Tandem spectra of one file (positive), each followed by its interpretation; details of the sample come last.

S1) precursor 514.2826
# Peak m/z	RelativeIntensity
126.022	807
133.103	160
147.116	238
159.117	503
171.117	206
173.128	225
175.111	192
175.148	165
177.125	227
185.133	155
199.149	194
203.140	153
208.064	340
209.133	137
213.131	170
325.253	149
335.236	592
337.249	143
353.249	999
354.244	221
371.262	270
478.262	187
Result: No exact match. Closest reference: taurohyocholic acid, CC(CCC(=O)NCCS(=O)(=O)O)C1CCC2C3C(O)C(O)C4CC(O)CCC4(C)C3CCC12C ([M+H-H2O]+ 498.2884), shifted by +15.9949 (+O). That gives C26H44NO7S+. The formula is firmer than the structure. tR 4.1 min.
Peak assignments: 478.262 = C26H40NO5S+ (2 H2O lost) | 335.236 = C24H31O+ | 213.131 = C12H21OS+ | 209.133 = C16H17+ | 208.064 = C7H14NO4S+ | 199.149 = C15H19+ | 185.133 = C14H17+ | 175.148 = C13H19+ | 175.111 = C12H15O+ | 171.117 = C13H15+ | 159.117 = C12H15+ | 147.116 = C11H15+ | 126.022 = C2H8NO3S+

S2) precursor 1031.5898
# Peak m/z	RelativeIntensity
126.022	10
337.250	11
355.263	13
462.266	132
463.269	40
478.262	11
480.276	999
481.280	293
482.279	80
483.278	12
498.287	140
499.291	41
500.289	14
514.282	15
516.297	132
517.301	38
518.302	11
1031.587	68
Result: Ion formula C52H91N2O14S2+; adduct and structure open. Class: Steroids and steroid derivatives. Estimated probability 1.00. tR 4.1 min.
Ranked candidates for C26H45NO7S [2M+H]+: taurohyocholic acid, CC(CCC(=O)NCCS(=O)(=O)O)C1CCC2C3C(O)C(O)C4CC(O)CCC4(C)C3CCC12C (0.30) | none of these (0.70)

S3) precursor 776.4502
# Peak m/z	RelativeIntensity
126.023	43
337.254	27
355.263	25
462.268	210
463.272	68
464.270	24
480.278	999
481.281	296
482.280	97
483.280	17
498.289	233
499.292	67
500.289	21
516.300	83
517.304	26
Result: Unassigned. tR 4.2 min.

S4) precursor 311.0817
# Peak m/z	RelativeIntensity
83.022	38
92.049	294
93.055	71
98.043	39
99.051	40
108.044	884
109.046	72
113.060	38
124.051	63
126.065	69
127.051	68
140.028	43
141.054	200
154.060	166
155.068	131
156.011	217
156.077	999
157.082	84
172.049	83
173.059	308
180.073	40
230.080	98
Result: C12H14N4O4S, [M+H]+: Sulfadimethoxine or an isomer (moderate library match). COc1cc(NS(=O)(=O)c2ccc(N)cc2)nc(OC)n1 Ambiguous: Sulfadoxine (COc1ncnc(NS(=O)(=O)c2ccc(N)cc2)c1OC) fits too. tR 4.3 min.
Peak assignments: 156.077 = C6H10N3O2+ | 156.011 = C6H6NO2S+ | 154.060 = C6H8N3O2+ | 141.054 = C7H9O3+ | 127.051 = C5H7N2O2+ | 126.065 = C5H8N3O+ | 124.051 = C5H6N3O+ | 108.044 = C6H6NO+ | 92.049 = C6H6N+

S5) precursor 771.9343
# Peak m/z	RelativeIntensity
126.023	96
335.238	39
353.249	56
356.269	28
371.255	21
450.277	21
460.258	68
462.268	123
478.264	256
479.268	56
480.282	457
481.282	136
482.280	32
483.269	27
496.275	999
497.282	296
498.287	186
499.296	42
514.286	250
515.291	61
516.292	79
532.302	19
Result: Not annotated. tR 4.4 min.

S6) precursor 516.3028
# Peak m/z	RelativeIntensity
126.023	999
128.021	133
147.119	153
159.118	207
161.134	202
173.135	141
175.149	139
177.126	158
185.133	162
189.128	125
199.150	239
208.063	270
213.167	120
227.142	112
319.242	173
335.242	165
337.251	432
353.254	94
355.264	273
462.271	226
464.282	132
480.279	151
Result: Level 3: C26H45NO7S | [M+H]+ | taurohyocholic acid or isomer | CC(CCC(=O)NCCS(=O)(=O)O)C1CCC2C3C(O)C(O)C4CC(O)CCC4(C)C3CCC12C. Compound class: Lipids and lipid-like molecules / Steroids and steroid derivatives. tR 4.5 min.
Peak assignments: 480.279 = C26H42NO5S+ (2 H2O lost) | 462.271 = C26H40NO4S+ (3 H2O lost) | 337.251 = C24H33O+ | 319.242 = C24H31+ | 227.142 = C16H19O+ | 213.167 = C13H25S+ | 208.063 = C7H14NO4S+ | 199.150 = C12H23S+ | 189.128 = C13H17O+ | 185.133 = C14H17+ | 177.126 = C12H17O+ | 175.149 = C13H19+ | 173.135 = C10H21S+ | 161.134 = C9H21S+ | 159.118 = C12H15+ | 147.119 = C8H19S+ | 126.023 = C2H8NO3S+

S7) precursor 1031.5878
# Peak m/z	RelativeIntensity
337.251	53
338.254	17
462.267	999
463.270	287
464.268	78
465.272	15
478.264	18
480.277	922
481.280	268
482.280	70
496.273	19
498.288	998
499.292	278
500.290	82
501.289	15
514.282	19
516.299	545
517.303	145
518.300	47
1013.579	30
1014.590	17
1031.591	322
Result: Ion formula C52H91N2O14S2+; adduct and structure open. Estimated probability 1.00. tR 4.5 min.

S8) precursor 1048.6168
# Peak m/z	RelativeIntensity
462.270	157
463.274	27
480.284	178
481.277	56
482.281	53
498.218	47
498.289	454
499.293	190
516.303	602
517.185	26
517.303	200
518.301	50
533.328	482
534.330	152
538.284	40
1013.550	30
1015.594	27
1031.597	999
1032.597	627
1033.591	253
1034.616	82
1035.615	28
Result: Ion formula C52H94N3O14S2+; adduct and structure open. Another ion of the same compound would help confirm this. Estimated probability 0.94. tR 4.5 min.
Peak assignments: 1031.597 = C52H91N2O14S2+ (NH3 lost)

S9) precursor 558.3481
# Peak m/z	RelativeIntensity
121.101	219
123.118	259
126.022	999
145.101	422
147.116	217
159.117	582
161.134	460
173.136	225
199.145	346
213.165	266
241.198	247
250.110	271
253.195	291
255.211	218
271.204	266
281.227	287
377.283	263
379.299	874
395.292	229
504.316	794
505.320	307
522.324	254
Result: Ion C29H52NO7S+, likely [M+H]+ of C29H51NO7S; structure open. Class: Steroids and steroid derivatives. Estimated probability 0.93. tR 4.9 min.
Peak assignments: 522.324 = C29H48NO5S+ (2 H2O lost) | 504.316 = C29H46NO4S+ (3 H2O lost) | 395.292 = C27H39O2+ | 379.299 = C27H39O+ | 377.283 = C27H37O+ | 281.227 = C21H29+ | 271.204 = C19H27O+ | 255.211 = C19H27+ | 253.195 = C19H25+ | 250.110 = C10H20NO4S+ | 241.198 = C15H29S+ | 173.136 = C10H21S+ | 159.117 = C12H15+ | 147.116 = C11H15+ | 145.101 = C11H13+ | 126.022 = C2H8NO3S+ | 121.101 = C9H13+

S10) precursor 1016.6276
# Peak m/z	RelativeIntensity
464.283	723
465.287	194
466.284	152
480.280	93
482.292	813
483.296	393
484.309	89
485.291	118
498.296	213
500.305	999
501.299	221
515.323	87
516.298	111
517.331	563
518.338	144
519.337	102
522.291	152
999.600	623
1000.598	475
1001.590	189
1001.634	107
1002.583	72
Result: Ion formula C52H94N3O12S2+; adduct and structure open. Another ion of the same compound would help confirm this. Estimated probability 0.96. tR 5.0 min.
Peak assignments: 1000.598 = C51H90N3O12S2+ (CH4 lost) | 999.600 = C52H91N2O12S2+ (NH3 lost)

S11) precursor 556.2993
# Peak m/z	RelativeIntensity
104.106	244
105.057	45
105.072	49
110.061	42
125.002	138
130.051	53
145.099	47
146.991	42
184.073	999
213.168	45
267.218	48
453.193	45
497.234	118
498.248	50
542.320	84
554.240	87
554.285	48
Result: Ion formula C28H47NO8P+; adduct and structure open. Estimated probability 0.96. tR 5.6 min.
Peak assignments: 497.234 = C25H38O8P+ (C3H9N lost) | 130.051 = C5H8NO3+ | 110.061 = C6H8NO+ | 104.106 = C5H14NO+

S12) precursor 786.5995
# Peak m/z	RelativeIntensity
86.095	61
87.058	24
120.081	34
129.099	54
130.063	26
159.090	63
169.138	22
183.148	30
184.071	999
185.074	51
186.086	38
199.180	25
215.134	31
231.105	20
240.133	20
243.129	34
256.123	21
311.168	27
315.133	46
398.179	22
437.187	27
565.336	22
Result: PC 36:2, C44H84NO8P, [M+H]+; phosphatidylcholine by its class-specific fragments. tR 6.0 min.
Peak assignments: 315.133 = C15H24O5P+ | 86.095 = C5H12N+

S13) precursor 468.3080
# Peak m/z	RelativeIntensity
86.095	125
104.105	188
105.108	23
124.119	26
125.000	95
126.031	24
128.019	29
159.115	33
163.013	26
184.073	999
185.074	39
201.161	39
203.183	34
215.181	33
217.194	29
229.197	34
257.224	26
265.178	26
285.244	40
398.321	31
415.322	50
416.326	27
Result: Ion formula C22H47NO7P+; adduct and structure open. Class: Glycerophospholipids. Estimated probability 1.00. tR 6.1 min.
Peak assignments: 125.000 = C2H6O4P+ | 86.095 = C5H12N+

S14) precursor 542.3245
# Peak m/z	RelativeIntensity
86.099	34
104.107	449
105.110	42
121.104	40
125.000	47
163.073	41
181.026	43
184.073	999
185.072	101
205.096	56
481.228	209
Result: Lipid: LPC 20:5 (C28H48NO7P, [M+H]+). The chain is known only by its carbons and double bonds. tR 6.2 min.
Peak assignments: 181.026 = C5H10O5P+ | 125.000 = C2H6O4P+ | 104.107 = C5H14NO+

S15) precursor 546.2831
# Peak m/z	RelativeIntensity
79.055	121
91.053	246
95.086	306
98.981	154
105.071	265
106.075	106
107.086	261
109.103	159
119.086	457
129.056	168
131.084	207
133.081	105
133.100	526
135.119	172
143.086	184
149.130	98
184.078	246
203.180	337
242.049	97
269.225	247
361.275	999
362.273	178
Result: Ion formula C26H45NO9P+; adduct and structure open. Class: Glycerophospholipids. Estimated probability 0.99. tR 6.3 min.
Peak assignments: 361.275 = C23H37O3+ | 269.225 = C20H29+ | 203.180 = C15H23+ | 143.086 = C11H11+ | 133.100 = C10H13+ | 129.056 = C6H9O3+ | 119.086 = C9H11+ | 107.086 = C8H11+ | 105.071 = C8H9+ | 95.086 = C7H11+ | 91.053 = C7H7+ | 79.055 = C6H7+

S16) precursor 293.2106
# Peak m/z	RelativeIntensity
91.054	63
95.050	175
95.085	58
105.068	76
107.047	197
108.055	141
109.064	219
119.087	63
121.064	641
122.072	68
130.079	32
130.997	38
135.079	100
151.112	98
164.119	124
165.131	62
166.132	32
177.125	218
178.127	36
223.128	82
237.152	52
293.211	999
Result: Ion formula C18H29O3+; adduct and structure open. Estimated probability 0.99. tR 6.6 min.
Peak assignments: 293.211 = C18H29O3+ (precursor) | 151.112 = C10H15O+ | 135.079 = C9H11O+ | 121.064 = C8H9O+ | 109.064 = C7H9O+ | 95.085 = C7H11+ | 95.050 = C6H7O+ | 91.054 = C7H7+
Ranked candidates for C18H28O3 [M+H]+: FA 18:4+1O, CCC=CCC1C(=O)C=CC1CCCCCCCC(=O)O (0.14) | none of these (0.86)

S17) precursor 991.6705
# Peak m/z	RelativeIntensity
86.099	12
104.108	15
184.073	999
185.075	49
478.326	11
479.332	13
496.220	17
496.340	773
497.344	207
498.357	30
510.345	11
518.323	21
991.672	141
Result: Ion formula C48H101N2O14P2+; adduct and structure open. Class: Glycerophospholipids. Estimated probability 0.98. tR 6.6 min.

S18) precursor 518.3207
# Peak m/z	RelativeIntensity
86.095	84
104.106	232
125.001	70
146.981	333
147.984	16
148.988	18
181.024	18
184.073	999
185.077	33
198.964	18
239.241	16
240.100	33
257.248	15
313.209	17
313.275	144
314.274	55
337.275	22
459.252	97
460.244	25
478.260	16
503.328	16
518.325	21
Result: Ion formula C24H50NNaO7P+; adduct and structure open. Class: Glycerophospholipids. Estimated probability 1.00. tR 6.6 min.
Peak assignments: 518.325 = C24H50NNaO7P+ (precursor) | 313.275 = C19H37O3+ | 146.981 = C2H5NaO4P+ | 104.106 = C5H14NO+ | 86.095 = C5H12N+

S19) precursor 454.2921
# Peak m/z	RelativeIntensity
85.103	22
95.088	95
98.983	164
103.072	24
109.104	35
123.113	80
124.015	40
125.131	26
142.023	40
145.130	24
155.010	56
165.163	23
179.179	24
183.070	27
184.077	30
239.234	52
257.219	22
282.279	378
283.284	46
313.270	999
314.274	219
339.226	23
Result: Level 3: LPE 16:0 | C21H44NO7P | [M+H]+. tR 6.6 min.
Peak assignments: 282.279 = C18H36NO+ | 155.010 = C3H8O5P+ | 124.015 = C2H7NO3P+ | 98.983 = H4O4P+

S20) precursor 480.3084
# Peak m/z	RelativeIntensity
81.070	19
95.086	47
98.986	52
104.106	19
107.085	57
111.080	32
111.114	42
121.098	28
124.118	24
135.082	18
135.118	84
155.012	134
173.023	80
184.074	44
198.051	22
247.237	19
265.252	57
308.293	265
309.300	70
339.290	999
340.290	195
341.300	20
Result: Lipid: LPE 18:1 (C23H46NO7P, [M+H]+). tR 6.8 min.
Peak assignments: 339.290 = C21H39O3+ | 308.293 = C20H38NO+ | 265.252 = C18H33O+ | 107.085 = C8H11+ | 95.086 = C7H11+

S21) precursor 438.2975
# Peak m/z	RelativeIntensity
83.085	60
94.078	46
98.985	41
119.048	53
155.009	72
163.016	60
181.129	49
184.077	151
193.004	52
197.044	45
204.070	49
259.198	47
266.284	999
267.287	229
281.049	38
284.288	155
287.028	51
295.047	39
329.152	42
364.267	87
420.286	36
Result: Ion C21H45NO6P+, likely [M+H]+ of C21H44NO6P; structure open. Class: Glycerophospholipids. Estimated probability 0.93. tR 6.8 min.
Peak assignments: 266.284 = C18H36N+ | 163.016 = C5H8O4P+ | 119.048 = C8H7O+ | 98.985 = H4O4P+ | 83.085 = C6H11+

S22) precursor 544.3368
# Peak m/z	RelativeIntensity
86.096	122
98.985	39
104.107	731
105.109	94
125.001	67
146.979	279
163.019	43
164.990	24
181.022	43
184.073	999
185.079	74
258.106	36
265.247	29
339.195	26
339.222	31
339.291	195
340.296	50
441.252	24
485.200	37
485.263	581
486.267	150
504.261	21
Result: Ion formula C26H52NNaO7P+; adduct and structure open. Class: Glycerophospholipids. Estimated probability 0.95. tR 6.8 min.
Peak assignments: 485.263 = C23H43NaO7P+ (C3H9N lost) | 181.022 = C3H11NaO5P+ | 104.107 = C5H14NO+ | 86.096 = C5H12N+

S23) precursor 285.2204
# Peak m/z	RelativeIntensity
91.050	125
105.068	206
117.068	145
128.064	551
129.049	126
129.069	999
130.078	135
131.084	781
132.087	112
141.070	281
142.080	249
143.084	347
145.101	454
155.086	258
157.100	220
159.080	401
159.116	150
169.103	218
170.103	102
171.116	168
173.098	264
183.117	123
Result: Ion formula C20H29O+; adduct and structure open. Estimated probability 0.94. tR 7.0 min.
Peak assignments: 183.117 = C14H15+ | 171.116 = C13H15+ | 159.116 = C12H15+ | 159.080 = C11H11O+ | 157.100 = C12H13+ | 155.086 = C12H11+ | 145.101 = C11H13+ | 143.084 = C11H11+ | 141.070 = C11H9+ | 131.084 = C10H11+ | 129.069 = C10H9+ | 117.068 = C9H9+

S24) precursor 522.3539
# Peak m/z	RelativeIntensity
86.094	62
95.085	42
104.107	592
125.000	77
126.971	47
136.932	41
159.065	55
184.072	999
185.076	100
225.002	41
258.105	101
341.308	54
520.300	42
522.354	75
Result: Fragments are those of a lysophosphatidylcholine. Mass fits LPC 18:1, C26H52NO7P, as [M+H]+. tR 7.1 min.
Peak assignments: 522.354 = C26H53NO7P+ (precursor) | 159.065 = C7H11O4+ | 125.000 = C2H6O4P+ | 104.107 = C5H14NO+ | 95.085 = C7H11+

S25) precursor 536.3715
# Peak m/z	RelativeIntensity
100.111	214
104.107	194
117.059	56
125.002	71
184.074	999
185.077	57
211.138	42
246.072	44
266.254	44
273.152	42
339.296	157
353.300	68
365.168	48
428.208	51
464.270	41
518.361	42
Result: lysophosphatidylcholine; LPC 19:1; C27H54NO7P; [M+H]+. Double-bond position and branching are not determined. tR 7.1 min.
Peak assignments: 518.361 = C27H53NO6P+ (H2O lost) | 246.072 = C6H17NO7P+ | 104.107 = C5H14NO+ | 100.111 = C6H14N+

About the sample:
Organism: Mus musculus
Mass spectrometer: maXis
Background: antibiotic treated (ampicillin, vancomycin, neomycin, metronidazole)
Health: healthy
Method: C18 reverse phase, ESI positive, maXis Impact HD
Material: blood
Extract: methanol-water (7:3)
Treatment: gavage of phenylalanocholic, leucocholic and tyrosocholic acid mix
Data set: Antibiotic Mice All Tissue
